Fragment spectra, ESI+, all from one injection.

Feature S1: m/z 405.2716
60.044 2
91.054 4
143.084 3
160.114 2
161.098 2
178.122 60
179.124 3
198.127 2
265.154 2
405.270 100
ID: Composition C21H38N2NaO4+; not identified further. Another ion of the same compound would help confirm this. RT = 539 s.
Peaks:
- 405.270: precursor
- 178.122: C11H16NO+
- 91.054: C7H7+

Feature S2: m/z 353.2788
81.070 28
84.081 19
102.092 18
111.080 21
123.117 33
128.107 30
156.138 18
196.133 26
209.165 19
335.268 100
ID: Composition C20H37N2O3+; not identified further. RT = 510 s.
Peaks:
- 335.268: C20H35N2O2+ loss of H2O
- 209.165: C12H21N2O+ loss of C8H16O2
- 196.133: C11H18NO2+ loss of C9H19NO
- 156.138: C9H18NO+ loss of C11H19NO2
- 128.107: C7H14NO+
- 123.117: C9H15+
- 111.080: C7H11O+
- 102.092: C5H12NO+
- 84.081: C5H10N+
- 81.070: C6H9+

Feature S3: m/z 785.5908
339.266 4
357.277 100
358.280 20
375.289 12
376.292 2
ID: Composition C48H81O8+; not identified further. RT = 548 s.
Peaks:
- 375.289: C24H39O3+
- 357.277: C24H37O2+
- 339.266: C24H35O+
Structure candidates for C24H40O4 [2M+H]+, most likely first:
- Deoxycholic acid, CC(CCC(=O)O)C1CCC2C3CCC4CC(O)CCC4(C)C3CC(O)C12C: 0.30
- not listed: 0.70

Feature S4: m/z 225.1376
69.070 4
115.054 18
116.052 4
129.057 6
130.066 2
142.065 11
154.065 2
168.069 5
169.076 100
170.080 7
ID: Ion C15H17N2+, likely [M+H]+ of C15H16N2; structure open. RT = 540 s.
Peaks:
- 169.076: C11H9N2+ loss of C4H8
- 142.065: C10H8N+ loss of C5H9N
- 115.054: C9H7+ loss of C6H10N2
Structure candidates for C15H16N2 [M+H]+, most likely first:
- 3-cyanomethyl-6-prenylindole, CC(C)=CCc1ccc2c(CC#N)c[nH]c2c1: 0.18
- 5-DMAIAN, CC(C)=CCc1ccc2[nH]cc(CC#N)c2c1: 0.11
- not listed: 0.71

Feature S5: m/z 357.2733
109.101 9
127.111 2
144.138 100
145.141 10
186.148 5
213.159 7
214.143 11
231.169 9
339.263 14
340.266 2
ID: Composition C19H37N2O4+; not identified further. RT = 515 s.
Peaks:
- 339.263: C19H35N2O3+ loss of H2O
- 231.169: C11H23N2O3+ loss of C8H14O
- 214.143: C11H20NO3+ loss of C8H17NO
- 213.159: C11H21N2O2+ loss of C8H16O2
- 186.148: C10H20NO2+ loss of C9H17NO2
- 144.138: C8H18NO+
- 109.101: C8H13+

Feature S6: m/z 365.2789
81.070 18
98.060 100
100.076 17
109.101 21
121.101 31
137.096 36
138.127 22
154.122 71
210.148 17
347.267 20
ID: Tentative composition C21H37N2O3+. RT = 520 s.
Peaks:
- 347.267: C21H35N2O2+ loss of H2O
- 210.148: C12H20NO2+ loss of C9H17NO
- 154.122: C9H16NO+
- 138.127: C9H16N+
- 137.096: C9H13O+
- 121.101: C9H13+
- 109.101: C8H13+
- 100.076: C5H10NO+
- 98.060: C5H8NO+
- 81.070: C6H9+

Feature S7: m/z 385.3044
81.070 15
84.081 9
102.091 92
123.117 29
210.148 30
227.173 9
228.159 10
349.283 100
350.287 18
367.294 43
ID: Composition C21H41N2O4+; not identified further. RT = 528 s.
Peaks:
- 367.294: C21H39N2O3+ loss of H2O
- 349.283: C21H37N2O2+ loss of 2 H2O
- 228.159: C12H22NO3+ loss of C9H19NO
- 227.173: C12H23N2O2+ loss of C9H18O2
- 210.148: C12H20NO2+ loss of C9H21NO2
- 123.117: C9H15+
- 102.091: C5H12NO+
- 84.081: C5H10N+
- 81.070: C6H9+

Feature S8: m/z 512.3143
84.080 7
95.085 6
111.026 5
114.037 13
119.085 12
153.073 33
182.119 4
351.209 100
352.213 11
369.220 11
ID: Not annotated. RT = 557 s

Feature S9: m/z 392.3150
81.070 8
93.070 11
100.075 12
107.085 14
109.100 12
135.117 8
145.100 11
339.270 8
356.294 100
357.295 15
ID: Ion C24H42NO3+, likely [M+H]+ of C24H41NO3; structure open. RT = 514 s.
Peaks:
- 356.294: C24H38NO+ loss of 2 H2O
- 339.270: C24H35O+ loss of 2 H2O + NH3
- 145.100: C11H13+
- 135.117: C10H15+
- 109.100: C8H13+
- 107.085: C8H11+
- 100.075: C5H10NO+
- 93.070: C7H9+
- 81.070: C6H9+
Structure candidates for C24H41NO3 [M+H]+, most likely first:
- CC(CCC(N)=O)C1CCC2C3CCC4CC(O)CCC4(C)C3CC(O)C12C: 0.24
- CC(CCC(N)=O)C1CCC2C3C(O)CC4CC(O)CCC4(C)C3CCC12C: 0.11
- CC(CCC(N)=O)C1CCC2C3CC(O)C4CC(O)CCC4(C)C3CCC12C (in silico): 0.04
- not listed: 0.61

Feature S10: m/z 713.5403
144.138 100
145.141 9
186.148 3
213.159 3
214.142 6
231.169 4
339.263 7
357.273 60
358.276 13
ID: No annotation. RT = 516 s

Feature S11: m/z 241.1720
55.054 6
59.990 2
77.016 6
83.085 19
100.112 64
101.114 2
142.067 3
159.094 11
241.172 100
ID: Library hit: N,N'-Dicyclohexylthiourea; C13H24N2S; [M+H]+; S=C(NC1CCCCC1)NC1CCCCC1. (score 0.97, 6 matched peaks). RT = 528 s.
Peaks:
- 241.172: precursor
- 159.094: C7H15N2S+ (*NC(=S)NC1CCCCC1)
- 100.112: C6H14N+ (*NC1CCCCC1)
- 83.085: C6H11+ (*C1CCCCC1)
- 59.990: CH2NS+ loss of C12H23N
- 55.054: C4H7+ loss of C9H18N2S

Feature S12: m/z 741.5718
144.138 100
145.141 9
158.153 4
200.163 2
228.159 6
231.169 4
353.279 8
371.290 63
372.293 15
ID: No confident match or formula. RT = 534 s

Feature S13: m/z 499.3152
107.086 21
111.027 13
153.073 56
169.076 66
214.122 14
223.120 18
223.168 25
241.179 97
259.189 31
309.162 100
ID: No confident match or formula. RT = 562 s

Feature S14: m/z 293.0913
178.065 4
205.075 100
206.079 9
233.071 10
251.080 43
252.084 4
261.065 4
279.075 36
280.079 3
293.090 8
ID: Ion C17H13N2O3+, likely [M+H]+ of C17H12N2O3; structure open. RT = 510 s.
Peaks:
- 293.090: precursor
- 279.075: C16H11N2O3+ loss of CH2
- 261.065: C16H9N2O2+ loss of CH4O
- 251.080: C15H11N2O2+ loss of C2H2O
- 233.071: C15H9N2O+ loss of C2H4O2
- 205.075: C14H9N2+ loss of C3H4O3
- 178.065: C13H8N+ loss of C4H5NO3
Structure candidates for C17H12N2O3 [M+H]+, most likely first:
- Phaitanthrin e, COC(=O)c1c2ccccc2n2c(=O)c3ccccc3[nH]c12: 0.08
- COC(=O)c1cc(O)c2nccc3c2c1Nc1ccccc1-3 (in silico): 0.07
- COC(=O)c1cccc2c1[nH]c1c(=O)c3ccccc3[nH]c12: 0.06
- methyl 1-(furan-3-yl)-9H-pyrido[3,4-b]indole-3-carboxylate, COC(=O)c1cc2c([nH]c3ccccc32)c(-c2ccoc2)n1: 0.04
- not listed: 0.75

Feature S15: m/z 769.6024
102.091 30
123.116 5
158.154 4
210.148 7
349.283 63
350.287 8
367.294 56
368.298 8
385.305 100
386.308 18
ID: No confident match or formula. RT = 526 s

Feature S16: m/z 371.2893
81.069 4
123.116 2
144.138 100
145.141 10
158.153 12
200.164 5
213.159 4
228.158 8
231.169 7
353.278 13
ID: Composition C20H39N2O4+; not identified further. RT = 537 s.
Peaks:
- 353.278: C20H37N2O3+ loss of H2O
- 231.169: C11H23N2O3+ loss of C9H16O
- 228.158: C12H22NO3+ loss of C8H17NO
- 200.164: C11H22NO2+ loss of C9H17NO2
- 158.153: C9H20NO+
- 144.138: C8H18NO+

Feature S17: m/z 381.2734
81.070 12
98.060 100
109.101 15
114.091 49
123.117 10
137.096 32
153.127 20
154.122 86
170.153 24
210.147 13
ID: Tentative composition C21H37N2O4+. RT = 536 s.
Peaks:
- 210.147: C12H20NO2+ loss of C9H17NO2
- 170.153: C10H20NO+
- 154.122: C9H16NO+
- 153.127: C10H17O+
- 137.096: C9H13O+
- 123.117: C9H15+
- 114.091: C6H12NO+
- 109.101: C8H13+
- 98.060: C5H8NO+
- 81.070: C6H9+

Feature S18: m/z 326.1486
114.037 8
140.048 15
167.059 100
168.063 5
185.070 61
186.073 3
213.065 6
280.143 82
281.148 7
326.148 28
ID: Ion C18H20N3O3+, likely [M+H]+ of C18H19N3O3; structure open. RT = 534 s.
Peaks:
- 326.148: precursor
- 280.143: C17H18N3O+ loss of CH2O2
- 213.065: C12H9N2O2+ loss of C6H11NO
- 185.070: C11H9N2O+ loss of C7H11NO2
- 167.059: C11H7N2+ loss of C7H13NO3
- 140.048: C10H6N+ loss of C8H14N2O3
Structure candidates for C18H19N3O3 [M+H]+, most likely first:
- CCC(C)C(NC(=O)c1cc2c(cn1)[nH]c1ccccc12)C(=O)O: 0.12
- CCC(C)C(NC(=O)c1nccc2c1[nH]c1ccccc12)C(=O)O (in silico): 0.09
- CC(C)CC(NC(=O)c1cc2c(cn1)[nH]c1ccccc12)C(=O)O: 0.05
- not listed: 0.74

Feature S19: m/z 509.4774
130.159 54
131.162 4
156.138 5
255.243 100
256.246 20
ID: Composition C30H61N4O2+; not identified further. RT = 568 s.
Peaks:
- 255.243: C15H31N2O+
- 156.138: C9H18NO+
- 130.159: C8H20N+

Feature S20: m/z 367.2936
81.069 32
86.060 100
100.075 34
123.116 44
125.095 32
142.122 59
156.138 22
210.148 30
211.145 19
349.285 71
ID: Composition C21H39N2O3+; not identified further. Another ion of the same compound would help confirm this. May be an in-source fragment of S15. RT = 527 s.
Peaks:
- 349.285: C21H37N2O2+ loss of H2O
- 211.145: C11H19N2O2+ loss of C10H20O
- 210.148: C12H20NO2+ loss of C9H19NO
- 156.138: C9H18NO+
- 142.122: C8H16NO+
- 125.095: C8H13O+
- 123.116: C9H15+
- 100.075: C5H10NO+
- 86.060: C4H8NO+
- 81.069: C6H9+

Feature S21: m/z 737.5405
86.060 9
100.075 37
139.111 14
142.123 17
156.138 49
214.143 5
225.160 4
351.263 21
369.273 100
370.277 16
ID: Not annotated. RT = 525 s

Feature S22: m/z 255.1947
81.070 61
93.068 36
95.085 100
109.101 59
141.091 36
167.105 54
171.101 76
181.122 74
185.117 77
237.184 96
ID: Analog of b-Caryophyllene oxide (C=C1CCC2OC2(C)CCC2C1CC2(C)C); mass difference +34.0055, +H2O2. So [M+H]+ of C15H26O3. Treat the relationship as a lead only. RT = 523 s.
Peaks:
- 237.184: C15H25O2+ loss of H2O
- 185.117: C10H17O3+ loss of C5H10
- 181.122: C11H17O2+ loss of C4H10O
- 171.101: C9H15O3+ loss of C6H12
- 167.105: C10H15O2+ loss of C5H12O
- 141.091: C8H13O2+ loss of C7H14O
- 109.101: C8H13+ loss of C7H14O3
- 95.085: C7H11+ loss of C8H16O3
- 93.068: C7H9+ loss of C8H18O3
- 81.070: C6H9+ loss of C9H18O3

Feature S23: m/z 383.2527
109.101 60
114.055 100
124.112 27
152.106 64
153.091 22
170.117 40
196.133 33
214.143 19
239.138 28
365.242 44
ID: Ion C20H35N2O5+, likely [M+H]+ of C20H34N2O5; structure open. Likely class: Carboxylic acids and derivatives. RT = 511 s.
Peaks:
- 365.242: C20H33N2O4+ loss of H2O
- 239.138: C12H19N2O3+ loss of C8H16O2
- 214.143: C11H20NO3+ loss of C9H15NO2
- 196.133: C11H18NO2+ loss of C9H17NO3
- 170.117: C9H16NO2+
- 153.091: C9H13O2+
- 152.106: C9H14NO+
- 124.112: C8H14N+
- 114.055: C5H8NO2+
- 109.101: C8H13+
Structure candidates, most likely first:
- C=C(C)CC(NC(=O)C(CO)NC(=O)CCCCC(C)C)C(=O)C1(C)CO1 as [M+H]+ (in silico): 0.09
- CC(C)CCCCC(=O)NC(CO)C(=O)NC(CC(C)C)C(=O)C1(CO)CO1 as [M+H-H2O]+: 0.03
- not listed: 0.88

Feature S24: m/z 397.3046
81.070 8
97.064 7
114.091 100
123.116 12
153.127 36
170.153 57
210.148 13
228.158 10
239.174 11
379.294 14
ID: Tentative composition C22H41N2O4+. RT = 556 s.
Peaks:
- 379.294: C22H39N2O3+ loss of H2O
- 239.174: C13H23N2O2+ loss of C9H18O2
- 228.158: C12H22NO3+ loss of C10H19NO
- 210.148: C12H20NO2+ loss of C10H21NO2
- 170.153: C10H20NO+
- 153.127: C10H17O+
- 123.116: C9H15+
- 114.091: C6H12NO+
- 97.064: C6H9O+
- 81.070: C6H9+

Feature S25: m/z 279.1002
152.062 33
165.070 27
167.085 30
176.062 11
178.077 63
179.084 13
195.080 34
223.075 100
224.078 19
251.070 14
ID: Composition C18H15O3+; not identified further. RT = 565 s.
Peaks:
- 251.070: C16H11O3+ loss of C2H4
- 223.075: C15H11O2+ loss of C3H4O
- 195.080: C14H11O+ loss of C4H4O2
- 179.084: C14H11+ loss of C4H4O3
- 167.085: C13H11+ loss of C5H4O3
- 165.070: C13H9+ loss of C5H6O3
Structure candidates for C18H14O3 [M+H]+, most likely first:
- 2-ethoxy-3-phenylnaphthalene-1,4-dione, CCOC1=C(c2ccccc2)C(=O)c2ccccc2C1=O: 0.29
- not listed: 0.71

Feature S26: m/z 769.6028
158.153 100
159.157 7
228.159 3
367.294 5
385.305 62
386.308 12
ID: Unknown. RT = 552 s

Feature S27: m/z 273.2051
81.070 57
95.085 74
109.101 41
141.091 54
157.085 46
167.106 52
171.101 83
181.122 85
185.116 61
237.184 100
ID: Ion C15H29O4+, likely [M+H]+ of C15H28O4; structure open. RT = 522 s.
Peaks:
- 237.184: C15H25O2+ loss of 2 H2O
- 185.116: C10H17O3+ loss of C5H12O
- 171.101: C9H15O3+ loss of C6H14O
- 157.085: C8H13O3+ loss of C7H16O
- 141.091: C8H13O2+ loss of C7H16O2
- 109.101: C8H13+ loss of C7H16O4
- 95.085: C7H11+ loss of C8H18O4
- 81.070: C6H9+ loss of C9H20O4

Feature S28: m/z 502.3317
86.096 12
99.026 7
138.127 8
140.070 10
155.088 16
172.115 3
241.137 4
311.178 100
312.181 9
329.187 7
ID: No annotation. RT = 573 s

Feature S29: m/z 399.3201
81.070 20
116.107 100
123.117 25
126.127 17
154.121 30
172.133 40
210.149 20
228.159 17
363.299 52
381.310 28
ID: Ion C22H43N2O4+, likely [M+H]+ of C22H42N2O4; structure open. RT = 543 s.
Peaks:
- 381.310: C22H41N2O3+ loss of H2O
- 363.299: C22H39N2O2+ loss of 2 H2O
- 228.159: C12H22NO3+ loss of C10H21NO
- 210.149: C12H20NO2+ loss of C10H23NO2
- 172.133: C9H18NO2+
- 154.121: C9H16NO+
- 126.127: C8H16N+
- 123.117: C9H15+
- 116.107: C6H14NO+
- 81.070: C6H9+

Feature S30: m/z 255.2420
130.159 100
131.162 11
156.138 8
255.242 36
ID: Ion C15H31N2O+, likely [M+H]+ of C15H30N2O; structure open. RT = 567 s.
Peaks:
- 255.242: precursor
- 156.138: C9H18NO+ loss of C6H13N
- 130.159: C8H20N+ loss of C7H11NO
Structure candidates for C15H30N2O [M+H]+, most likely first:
- 1,1-dibutyl-3-cyclohexylurea, CCCCN(CCCC)C(=O)NC1CCCCC1: 0.12
- 3-cyclohexyl-1,1-bis(2-methylpropyl)urea, CC(C)CN(CC(C)C)C(=O)NC1CCCCC1: 0.05
- not listed: 0.83

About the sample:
Source: Streptomyces coelicolor
MS platform: ESI-qQTOF Impact II
Preparation in this study: Ethyl acetate extraction of 100 ml cultures, resuspended in DMSO; UPLC BEH C18 with water/acetonitrile gradient, Bruker Impact II qTOF, positive mode, data-dependent MS/MS.
Strain: M1146-epn/tmc
Genotype: heterologous expression of epn/tmc cluster
Extract: ethyl acetate crude extract
Medium: A1 medium
Method: positive mode LC-MS/MS
Study: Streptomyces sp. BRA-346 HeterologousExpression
Tags: Marine Bacteria, Heterologous Expression, Epoxyketone peptides, Proteasome inhibitors, Metabolomics, NP3_MS_Workflow
